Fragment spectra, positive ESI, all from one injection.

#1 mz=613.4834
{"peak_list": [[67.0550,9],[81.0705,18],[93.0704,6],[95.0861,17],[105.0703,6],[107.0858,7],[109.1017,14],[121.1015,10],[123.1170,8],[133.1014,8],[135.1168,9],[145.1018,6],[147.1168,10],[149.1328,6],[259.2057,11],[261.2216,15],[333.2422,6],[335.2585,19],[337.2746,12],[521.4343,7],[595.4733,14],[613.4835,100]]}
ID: Ion C39H65O5+, likely [M+H]+ of C39H64O5; structure open. tR 7.9 min.
Peaks: m/z 67.0550 C5H7+; m/z 81.0705 C6H9+; m/z 93.0704 C7H9+; m/z 95.0861 C7H11+; m/z 105.0703 C8H9+; m/z 107.0858 C8H11+; m/z 109.1017 C8H13+; m/z 121.1015 C9H13+; m/z 123.1170 C9H15+; m/z 133.1014 C10H13+; m/z 135.1168 C10H15+; m/z 145.1018 C11H13+; m/z 147.1168 C11H15+; m/z 149.1328 C11H17+; m/z 259.2057 C18H27O+; m/z 261.2216 C18H29O+; m/z 333.2422 C21H33O3+; m/z 335.2585 C21H35O3+; m/z 337.2746 C21H37O3+; m/z 521.4343 C36H57O2+ loss of C3H8O3; m/z 595.4733 C39H63O4+ loss of H2O; m/z 613.4835 C39H65O5+ precursor

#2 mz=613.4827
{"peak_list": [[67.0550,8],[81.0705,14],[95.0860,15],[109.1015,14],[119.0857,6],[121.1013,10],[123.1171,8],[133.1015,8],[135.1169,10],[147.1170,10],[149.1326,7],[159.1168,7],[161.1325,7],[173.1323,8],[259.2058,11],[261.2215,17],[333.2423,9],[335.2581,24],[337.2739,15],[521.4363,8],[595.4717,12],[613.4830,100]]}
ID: Ion formula C39H65O5+; adduct and structure open. Likely class: Glycerolipids. tR 7.7 min.
Peaks: m/z 67.0550 C5H7+; m/z 81.0705 C6H9+; m/z 95.0860 C7H11+; m/z 109.1015 C8H13+; m/z 119.0857 C9H11+; m/z 121.1013 C9H13+; m/z 123.1171 C9H15+; m/z 133.1015 C10H13+; m/z 135.1169 C10H15+; m/z 147.1170 C11H15+; m/z 149.1326 C11H17+; m/z 159.1168 C12H15+; m/z 161.1325 C12H17+; m/z 173.1323 C13H17+; m/z 259.2058 C18H27O+; m/z 261.2215 C18H29O+; m/z 333.2423 C21H33O3+; m/z 335.2581 C21H35O3+; m/z 337.2739 C21H37O3+; m/z 521.4363 C36H57O2+ loss of C3H8O3; m/z 595.4717 C39H63O4+ loss of H2O; m/z 613.4830 C39H65O5+ precursor

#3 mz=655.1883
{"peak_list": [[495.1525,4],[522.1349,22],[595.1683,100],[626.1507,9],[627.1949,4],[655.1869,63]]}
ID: Unassigned. tR 7.7 min.

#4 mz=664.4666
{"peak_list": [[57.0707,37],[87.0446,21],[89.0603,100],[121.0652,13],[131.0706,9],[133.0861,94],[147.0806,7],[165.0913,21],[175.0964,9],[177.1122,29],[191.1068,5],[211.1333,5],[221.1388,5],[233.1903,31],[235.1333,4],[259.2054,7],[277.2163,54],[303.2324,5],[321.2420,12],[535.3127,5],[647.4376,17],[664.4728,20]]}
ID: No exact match. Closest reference: Nonoxynol-9, CCCCCCCCCc1ccc(OCCOCCOCCOCCOCCOCCOCCOCCOCCO)cc1 ([M+NH4]+ 634.4525), shifted by +30.0106 (+CH2O). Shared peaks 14, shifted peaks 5. Likely C34H62O11, observed as [M+NH4]+. The formula is firmer than the structure. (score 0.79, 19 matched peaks). tR 8.2 min.
Peaks: m/z 57.0707 C4H9+; m/z 87.0446 C4H7O2+; m/z 89.0603 C4H9O2+; m/z 121.0652 C8H9O+; m/z 131.0706 C6H11O3+; m/z 133.0861 C6H13O3+; m/z 147.0806 C10H11O+; m/z 165.0913 C10H13O2+; m/z 175.0964 C8H15O4+; m/z 177.1122 C8H17O4+; m/z 191.1068 C12H15O2+; m/z 211.1333 C12H19O3+; m/z 221.1388 C10H21O5+; m/z 277.2163 C18H29O2+; m/z 303.2324 C20H31O2+; m/z 321.2420 C20H33O3+; m/z 647.4376 C34H63O11+ loss of NH3

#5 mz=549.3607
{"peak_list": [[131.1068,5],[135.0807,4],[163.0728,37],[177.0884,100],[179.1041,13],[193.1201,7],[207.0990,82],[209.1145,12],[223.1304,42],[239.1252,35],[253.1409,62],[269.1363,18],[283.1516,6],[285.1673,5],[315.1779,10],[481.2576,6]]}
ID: No confident match or formula. tR 8.1 min.

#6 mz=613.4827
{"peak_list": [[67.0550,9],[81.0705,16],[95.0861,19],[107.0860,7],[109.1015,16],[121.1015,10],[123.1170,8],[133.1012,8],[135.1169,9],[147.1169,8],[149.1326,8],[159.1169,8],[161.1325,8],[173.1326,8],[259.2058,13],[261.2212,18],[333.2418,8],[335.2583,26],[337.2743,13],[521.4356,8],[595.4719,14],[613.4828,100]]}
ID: Ion formula C39H65O5+; adduct and structure open. tR 7.6 min.
Peaks: m/z 67.0550 C5H7+; m/z 81.0705 C6H9+; m/z 95.0861 C7H11+; m/z 107.0860 C8H11+; m/z 109.1015 C8H13+; m/z 121.1015 C9H13+; m/z 123.1170 C9H15+; m/z 133.1012 C10H13+; m/z 135.1169 C10H15+; m/z 147.1169 C11H15+; m/z 149.1326 C11H17+; m/z 159.1169 C12H15+; m/z 161.1325 C12H17+; m/z 173.1326 C13H17+; m/z 259.2058 C18H27O+; m/z 261.2212 C18H29O+; m/z 333.2418 C21H33O3+; m/z 335.2583 C21H35O3+; m/z 337.2743 C21H37O3+; m/z 521.4356 C36H57O2+ loss of C3H8O3; m/z 595.4719 C39H63O4+ loss of H2O; m/z 613.4828 C39H65O5+ precursor

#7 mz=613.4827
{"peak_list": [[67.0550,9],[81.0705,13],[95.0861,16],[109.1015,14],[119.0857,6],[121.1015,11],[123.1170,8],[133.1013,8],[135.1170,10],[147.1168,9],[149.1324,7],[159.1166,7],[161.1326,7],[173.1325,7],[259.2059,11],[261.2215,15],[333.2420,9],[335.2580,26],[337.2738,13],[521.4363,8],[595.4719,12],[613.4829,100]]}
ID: Ion C39H65O5+, likely [M+H]+ of C39H64O5; structure open. tR 7.8 min.
Peaks: m/z 67.0550 C5H7+; m/z 81.0705 C6H9+; m/z 95.0861 C7H11+; m/z 109.1015 C8H13+; m/z 119.0857 C9H11+; m/z 121.1015 C9H13+; m/z 123.1170 C9H15+; m/z 133.1013 C10H13+; m/z 135.1170 C10H15+; m/z 147.1168 C11H15+; m/z 149.1324 C11H17+; m/z 159.1166 C12H15+; m/z 161.1326 C12H17+; m/z 173.1325 C13H17+; m/z 259.2059 C18H27O+; m/z 261.2215 C18H29O+; m/z 333.2420 C21H33O3+; m/z 335.2580 C21H35O3+; m/z 337.2738 C21H37O3+; m/z 521.4363 C36H57O2+ loss of C3H8O3; m/z 595.4719 C39H63O4+ loss of H2O; m/z 613.4829 C39H65O5+ precursor

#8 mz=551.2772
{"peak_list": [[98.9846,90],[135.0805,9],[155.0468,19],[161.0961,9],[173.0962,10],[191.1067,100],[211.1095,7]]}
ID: Ion formula C29H44O8P+; adduct and structure open. tR 8.1 min.
Peaks: m/z 98.9846 H4O4P+; m/z 135.0805 C9H11O+; m/z 155.0468 C4H12O4P+; m/z 161.0961 C11H13O+; m/z 173.0962 C12H13O+; m/z 191.1067 C12H15O2+; m/z 211.1095 C8H20O4P+

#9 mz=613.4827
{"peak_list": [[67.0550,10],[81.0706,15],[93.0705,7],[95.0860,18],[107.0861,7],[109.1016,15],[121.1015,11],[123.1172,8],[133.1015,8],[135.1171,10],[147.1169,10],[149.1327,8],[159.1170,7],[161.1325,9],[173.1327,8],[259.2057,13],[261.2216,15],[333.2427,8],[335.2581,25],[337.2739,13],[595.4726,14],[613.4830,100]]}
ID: Ion formula C39H65O5+; adduct and structure open. tR 7.7 min.
Peaks: m/z 67.0550 C5H7+; m/z 81.0706 C6H9+; m/z 93.0705 C7H9+; m/z 95.0860 C7H11+; m/z 107.0861 C8H11+; m/z 109.1016 C8H13+; m/z 121.1015 C9H13+; m/z 123.1172 C9H15+; m/z 133.1015 C10H13+; m/z 135.1171 C10H15+; m/z 147.1169 C11H15+; m/z 149.1327 C11H17+; m/z 159.1170 C12H15+; m/z 161.1325 C12H17+; m/z 173.1327 C13H17+; m/z 259.2057 C18H27O+; m/z 261.2216 C18H29O+; m/z 333.2427 C21H33O3+; m/z 335.2581 C21H35O3+; m/z 337.2739 C21H37O3+; m/z 595.4726 C39H63O4+ loss of H2O; m/z 613.4830 C39H65O5+ precursor

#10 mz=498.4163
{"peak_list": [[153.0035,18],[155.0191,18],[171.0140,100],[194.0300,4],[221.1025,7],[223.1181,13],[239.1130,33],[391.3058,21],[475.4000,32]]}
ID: No confident match or formula. tR 8.0 min.

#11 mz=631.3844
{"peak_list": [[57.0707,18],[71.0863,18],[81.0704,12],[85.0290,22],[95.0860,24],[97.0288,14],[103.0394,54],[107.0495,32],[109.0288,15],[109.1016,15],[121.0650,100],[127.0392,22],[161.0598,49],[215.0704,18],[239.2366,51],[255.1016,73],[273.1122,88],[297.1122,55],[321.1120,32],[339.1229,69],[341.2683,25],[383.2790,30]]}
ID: Ion C36H55O9+, likely [M+H]+ of C36H54O9; structure open. tR 7.8 min.
Peaks: m/z 57.0707 C4H9+; m/z 71.0863 C5H11+; m/z 81.0704 C6H9+; m/z 85.0290 C4H5O2+; m/z 95.0860 C7H11+; m/z 97.0288 C5H5O2+; m/z 103.0394 C4H7O3+; m/z 107.0495 C7H7O+; m/z 109.0288 C6H5O2+; m/z 109.1016 C8H13+; m/z 121.0650 C8H9O+; m/z 127.0392 C6H7O3+; m/z 161.0598 C10H9O2+; m/z 215.0704 C13H11O3+; m/z 239.2366 C16H31O+; m/z 255.1016 C16H15O3+; m/z 273.1122 C16H17O4+; m/z 297.1122 C18H17O4+; m/z 321.1120 C20H17O4+; m/z 339.1229 C20H19O5+; m/z 341.2683 C20H37O4+; m/z 383.2790 C22H39O5+

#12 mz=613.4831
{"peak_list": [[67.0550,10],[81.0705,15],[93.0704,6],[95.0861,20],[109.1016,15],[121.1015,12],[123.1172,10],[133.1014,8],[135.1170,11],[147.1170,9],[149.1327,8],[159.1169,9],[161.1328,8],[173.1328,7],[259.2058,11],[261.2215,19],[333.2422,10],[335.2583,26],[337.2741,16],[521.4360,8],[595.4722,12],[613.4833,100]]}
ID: Ion C39H65O5+, likely [M+H]+ of C39H64O5; structure open. tR 7.8 min.
Peaks: m/z 67.0550 C5H7+; m/z 81.0705 C6H9+; m/z 93.0704 C7H9+; m/z 95.0861 C7H11+; m/z 109.1016 C8H13+; m/z 121.1015 C9H13+; m/z 123.1172 C9H15+; m/z 133.1014 C10H13+; m/z 135.1170 C10H15+; m/z 147.1170 C11H15+; m/z 149.1327 C11H17+; m/z 159.1169 C12H15+; m/z 161.1328 C12H17+; m/z 173.1328 C13H17+; m/z 259.2058 C18H27O+; m/z 261.2215 C18H29O+; m/z 333.2422 C21H33O3+; m/z 335.2583 C21H35O3+; m/z 337.2741 C21H37O3+; m/z 521.4360 C36H57O2+ loss of C3H8O3; m/z 595.4722 C39H63O4+ loss of H2O; m/z 613.4833 C39H65O5+ precursor

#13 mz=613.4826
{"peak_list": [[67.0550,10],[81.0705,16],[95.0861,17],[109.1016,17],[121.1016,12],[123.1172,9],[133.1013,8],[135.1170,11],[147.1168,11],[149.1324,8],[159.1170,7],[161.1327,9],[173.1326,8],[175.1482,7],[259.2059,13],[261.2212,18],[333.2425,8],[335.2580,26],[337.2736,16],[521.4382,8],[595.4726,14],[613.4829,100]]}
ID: Ion formula C39H65O5+; adduct and structure open. Likely class: Glycerolipids. tR 7.7 min.
Peaks: m/z 67.0550 C5H7+; m/z 81.0705 C6H9+; m/z 95.0861 C7H11+; m/z 109.1016 C8H13+; m/z 121.1016 C9H13+; m/z 123.1172 C9H15+; m/z 133.1013 C10H13+; m/z 135.1170 C10H15+; m/z 147.1168 C11H15+; m/z 149.1324 C11H17+; m/z 159.1170 C12H15+; m/z 161.1327 C12H17+; m/z 173.1326 C13H17+; m/z 175.1482 C13H19+; m/z 259.2059 C18H27O+; m/z 261.2212 C18H29O+; m/z 333.2425 C21H33O3+; m/z 335.2580 C21H35O3+; m/z 337.2736 C21H37O3+; m/z 521.4382 C36H57O2+ loss of C3H8O3; m/z 595.4726 C39H63O4+ loss of H2O; m/z 613.4829 C39H65O5+ precursor

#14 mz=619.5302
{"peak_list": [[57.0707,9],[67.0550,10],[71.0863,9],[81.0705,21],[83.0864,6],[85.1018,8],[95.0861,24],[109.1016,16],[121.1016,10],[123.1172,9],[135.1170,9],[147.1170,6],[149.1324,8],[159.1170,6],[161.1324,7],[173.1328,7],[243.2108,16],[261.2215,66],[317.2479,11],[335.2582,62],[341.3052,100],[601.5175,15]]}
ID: Ion C39H71O5+, likely [M+H]+ of C39H70O5; structure open. tR 8.0 min.
Peaks: m/z 57.0707 C4H9+; m/z 67.0550 C5H7+; m/z 71.0863 C5H11+; m/z 81.0705 C6H9+; m/z 83.0864 C6H11+; m/z 85.1018 C6H13+; m/z 95.0861 C7H11+; m/z 109.1016 C8H13+; m/z 121.1016 C9H13+; m/z 123.1172 C9H15+; m/z 135.1170 C10H15+; m/z 147.1170 C11H15+; m/z 149.1324 C11H17+; m/z 159.1170 C12H15+; m/z 161.1324 C12H17+; m/z 173.1328 C13H17+; m/z 243.2108 C18H27+; m/z 261.2215 C18H29O+; m/z 317.2479 C21H33O2+; m/z 335.2582 C21H35O3+; m/z 341.3052 C21H41O3+; m/z 601.5175 C39H69O4+ loss of H2O

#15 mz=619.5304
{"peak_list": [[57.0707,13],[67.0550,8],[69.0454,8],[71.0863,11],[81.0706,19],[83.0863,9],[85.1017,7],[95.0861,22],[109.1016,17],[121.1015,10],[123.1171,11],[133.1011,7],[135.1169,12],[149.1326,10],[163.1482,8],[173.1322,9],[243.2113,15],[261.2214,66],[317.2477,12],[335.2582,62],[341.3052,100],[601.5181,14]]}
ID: Ion C39H71O5+, likely [M+H]+ of C39H70O5; structure open. Likely class: Glycerolipids. tR 8.1 min.
Peaks: m/z 57.0707 C4H9+; m/z 67.0550 C5H7+; m/z 71.0863 C5H11+; m/z 81.0706 C6H9+; m/z 83.0863 C6H11+; m/z 85.1017 C6H13+; m/z 95.0861 C7H11+; m/z 109.1016 C8H13+; m/z 121.1015 C9H13+; m/z 123.1171 C9H15+; m/z 133.1011 C10H13+; m/z 135.1169 C10H15+; m/z 149.1326 C11H17+; m/z 163.1482 C12H19+; m/z 173.1322 C13H17+; m/z 243.2113 C18H27+; m/z 261.2214 C18H29O+; m/z 317.2477 C21H33O2+; m/z 335.2582 C21H35O3+; m/z 341.3052 C21H41O3+; m/z 601.5181 C39H69O4+ loss of H2O

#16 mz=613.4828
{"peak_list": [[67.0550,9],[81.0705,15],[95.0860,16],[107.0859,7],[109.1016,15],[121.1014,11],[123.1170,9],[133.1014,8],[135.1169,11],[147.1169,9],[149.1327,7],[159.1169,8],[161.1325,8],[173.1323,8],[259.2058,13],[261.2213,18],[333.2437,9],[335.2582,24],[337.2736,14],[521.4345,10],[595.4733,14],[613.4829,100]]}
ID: Ion formula C39H65O5+; adduct and structure open. Likely class: Glycerolipids. tR 7.7 min.
Peaks: m/z 67.0550 C5H7+; m/z 81.0705 C6H9+; m/z 95.0860 C7H11+; m/z 107.0859 C8H11+; m/z 109.1016 C8H13+; m/z 121.1014 C9H13+; m/z 123.1170 C9H15+; m/z 133.1014 C10H13+; m/z 135.1169 C10H15+; m/z 147.1169 C11H15+; m/z 149.1327 C11H17+; m/z 159.1169 C12H15+; m/z 161.1325 C12H17+; m/z 173.1323 C13H17+; m/z 259.2058 C18H27O+; m/z 261.2213 C18H29O+; m/z 333.2437 C21H33O3+; m/z 335.2582 C21H35O3+; m/z 337.2736 C21H37O3+; m/z 521.4345 C36H57O2+ loss of C3H8O3; m/z 595.4733 C39H63O4+ loss of H2O; m/z 613.4829 C39H65O5+ precursor

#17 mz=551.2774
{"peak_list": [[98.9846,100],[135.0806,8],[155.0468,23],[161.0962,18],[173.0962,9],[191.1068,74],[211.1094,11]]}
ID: Ion formula C29H44O8P+; adduct and structure open. tR 8.1 min.
Peaks: m/z 98.9846 H4O4P+; m/z 135.0806 C9H11O+; m/z 155.0468 C4H12O4P+; m/z 161.0962 C11H13O+; m/z 173.0962 C12H13O+; m/z 191.1068 C12H15O2+; m/z 211.1094 C8H20O4P+

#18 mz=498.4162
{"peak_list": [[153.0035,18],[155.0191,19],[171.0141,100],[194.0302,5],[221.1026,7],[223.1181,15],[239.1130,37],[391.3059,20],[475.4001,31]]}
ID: No annotation. tR 8.1 min.

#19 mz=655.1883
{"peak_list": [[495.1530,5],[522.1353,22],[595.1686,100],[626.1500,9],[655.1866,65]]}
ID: Unassigned. tR 7.7 min.

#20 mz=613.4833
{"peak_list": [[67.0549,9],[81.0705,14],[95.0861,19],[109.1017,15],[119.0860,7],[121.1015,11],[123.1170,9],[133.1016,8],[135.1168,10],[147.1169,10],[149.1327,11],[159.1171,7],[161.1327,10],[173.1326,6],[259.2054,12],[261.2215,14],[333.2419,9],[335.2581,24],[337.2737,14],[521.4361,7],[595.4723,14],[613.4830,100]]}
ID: Ion C39H65O5+, likely [M+H]+ of C39H64O5; structure open. tR 7.8 min.
Peaks: m/z 67.0549 C5H7+; m/z 81.0705 C6H9+; m/z 95.0861 C7H11+; m/z 109.1017 C8H13+; m/z 119.0860 C9H11+; m/z 121.1015 C9H13+; m/z 123.1170 C9H15+; m/z 133.1016 C10H13+; m/z 135.1168 C10H15+; m/z 147.1169 C11H15+; m/z 149.1327 C11H17+; m/z 159.1171 C12H15+; m/z 161.1327 C12H17+; m/z 173.1326 C13H17+; m/z 259.2054 C18H27O+; m/z 261.2215 C18H29O+; m/z 333.2419 C21H33O3+; m/z 335.2581 C21H35O3+; m/z 337.2737 C21H37O3+; m/z 521.4361 C36H57O2+ loss of C3H8O3; m/z 595.4723 C39H63O4+ loss of H2O; m/z 613.4830 C39H65O5+ precursor

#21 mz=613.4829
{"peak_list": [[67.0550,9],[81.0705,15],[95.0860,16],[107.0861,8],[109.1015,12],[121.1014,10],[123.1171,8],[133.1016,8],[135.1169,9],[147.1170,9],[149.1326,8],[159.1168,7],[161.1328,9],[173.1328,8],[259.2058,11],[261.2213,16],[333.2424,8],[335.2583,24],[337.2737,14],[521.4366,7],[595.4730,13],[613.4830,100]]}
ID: Ion C39H65O5+, likely [M+H]+ of C39H64O5; structure open. tR 7.8 min.
Peaks: m/z 67.0550 C5H7+; m/z 81.0705 C6H9+; m/z 95.0860 C7H11+; m/z 107.0861 C8H11+; m/z 109.1015 C8H13+; m/z 121.1014 C9H13+; m/z 123.1171 C9H15+; m/z 133.1016 C10H13+; m/z 135.1169 C10H15+; m/z 147.1170 C11H15+; m/z 149.1326 C11H17+; m/z 159.1168 C12H15+; m/z 161.1328 C12H17+; m/z 173.1328 C13H17+; m/z 259.2058 C18H27O+; m/z 261.2213 C18H29O+; m/z 333.2424 C21H33O3+; m/z 335.2583 C21H35O3+; m/z 337.2737 C21H37O3+; m/z 521.4366 C36H57O2+ loss of C3H8O3; m/z 595.4730 C39H63O4+ loss of H2O; m/z 613.4830 C39H65O5+ precursor

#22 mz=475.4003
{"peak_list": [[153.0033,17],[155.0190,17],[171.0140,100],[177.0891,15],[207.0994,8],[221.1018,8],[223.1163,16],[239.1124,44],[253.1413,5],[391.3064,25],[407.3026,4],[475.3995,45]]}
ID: No annotation. tR 7.9 min.

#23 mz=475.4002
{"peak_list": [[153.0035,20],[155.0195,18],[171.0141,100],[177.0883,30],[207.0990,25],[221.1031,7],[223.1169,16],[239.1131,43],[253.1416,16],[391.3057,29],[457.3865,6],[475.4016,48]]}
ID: Unassigned. tR 7.8 min.

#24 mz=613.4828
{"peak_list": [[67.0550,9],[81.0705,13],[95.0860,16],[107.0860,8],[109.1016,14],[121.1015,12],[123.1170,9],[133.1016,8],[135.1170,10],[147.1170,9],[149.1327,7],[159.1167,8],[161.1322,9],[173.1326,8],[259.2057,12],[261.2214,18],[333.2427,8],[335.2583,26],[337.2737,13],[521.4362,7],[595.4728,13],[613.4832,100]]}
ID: Ion C39H65O5+, likely [M+H]+ of C39H64O5; structure open. tR 7.8 min.
Peaks: m/z 67.0550 C5H7+; m/z 81.0705 C6H9+; m/z 95.0860 C7H11+; m/z 107.0860 C8H11+; m/z 109.1016 C8H13+; m/z 121.1015 C9H13+; m/z 123.1170 C9H15+; m/z 133.1016 C10H13+; m/z 135.1170 C10H15+; m/z 147.1170 C11H15+; m/z 149.1327 C11H17+; m/z 159.1167 C12H15+; m/z 161.1322 C12H17+; m/z 173.1326 C13H17+; m/z 259.2057 C18H27O+; m/z 261.2214 C18H29O+; m/z 333.2427 C21H33O3+; m/z 335.2583 C21H35O3+; m/z 337.2737 C21H37O3+; m/z 521.4362 C36H57O2+ loss of C3H8O3; m/z 595.4728 C39H63O4+ loss of H2O; m/z 613.4832 C39H65O5+ precursor

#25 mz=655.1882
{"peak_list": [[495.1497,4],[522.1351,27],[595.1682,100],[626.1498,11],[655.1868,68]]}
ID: Formula only (level 4): ion C29H35O17+; adduct uncertain. tR 7.7 min.
Peaks: m/z 495.1497 C23H27O12+; m/z 522.1351 C24H26O13+•; m/z 595.1682 C27H31O15+ loss of C2H4O2; m/z 626.1498 C27H30O17+•; m/z 655.1868 C29H35O17+ precursor

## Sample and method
Sample origin: Glycyrrhiza glabra
Instrument: Orbitrap Fusion
Study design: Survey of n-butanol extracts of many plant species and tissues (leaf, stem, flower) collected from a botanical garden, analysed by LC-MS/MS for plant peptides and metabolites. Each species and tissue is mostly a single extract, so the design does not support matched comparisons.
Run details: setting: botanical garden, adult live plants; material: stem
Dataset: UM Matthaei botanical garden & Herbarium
